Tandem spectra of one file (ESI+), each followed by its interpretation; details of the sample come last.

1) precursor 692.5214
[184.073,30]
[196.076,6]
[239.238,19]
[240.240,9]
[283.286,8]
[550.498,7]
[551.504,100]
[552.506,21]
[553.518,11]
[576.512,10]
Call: Composition C37H75NO8P+; not identified further. Class: Glycerophospholipids. RT = 586 s.
Peak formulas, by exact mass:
- 184.073: C5H15NO4P+
- 196.076: C13H10NO+
- 239.238: C16H31O+
- 550.498: C31H69NO4P+
- 551.504: C35H67O4+
- 553.518: C35H69O4+
- 576.512: C33H71NO4P+

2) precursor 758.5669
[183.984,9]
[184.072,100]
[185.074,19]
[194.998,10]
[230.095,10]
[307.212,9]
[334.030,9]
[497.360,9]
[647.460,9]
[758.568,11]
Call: Fragments are those of a phosphatidylcholine. Mass fits PC 34:2, C42H80NO8P, as [M+H]+. RT = 713 s.
Peak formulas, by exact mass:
- 184.072: C5H15NO4P+
- 497.360: C25H54O7P+
- 647.460: C35H68O8P+
- 758.568: C42H81NO8P+ precursor

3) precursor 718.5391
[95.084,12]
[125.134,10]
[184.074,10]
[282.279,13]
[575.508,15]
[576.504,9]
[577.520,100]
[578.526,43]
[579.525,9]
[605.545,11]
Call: Composition C39H77NO8P+; not identified further. Class: Glycerophospholipids. RT = 674 s.
Peak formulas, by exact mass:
- 95.084: C7H11+
- 282.279: C18H36NO+
- 577.520: C37H69O4+

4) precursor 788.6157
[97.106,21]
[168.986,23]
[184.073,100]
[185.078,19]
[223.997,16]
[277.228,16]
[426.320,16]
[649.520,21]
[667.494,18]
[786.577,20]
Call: phosphatidylcholine; PC 36:1; C44H86NO8P; [M+H]+. RT = 680 s.
Peak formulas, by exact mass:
- 184.073: C5H15NO4P+
- 426.320: C24H44NO5+
- 649.520: C36H74O7P+

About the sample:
Study organism: Homo sapiens
Acquired on: maXis
Preparation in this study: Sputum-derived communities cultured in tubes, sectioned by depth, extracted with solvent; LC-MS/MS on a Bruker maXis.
Run details: material: sputum culture section; treatment: untreated
Project: 3D WinCF Tubes
Keywords: cystic fibrosis
Repository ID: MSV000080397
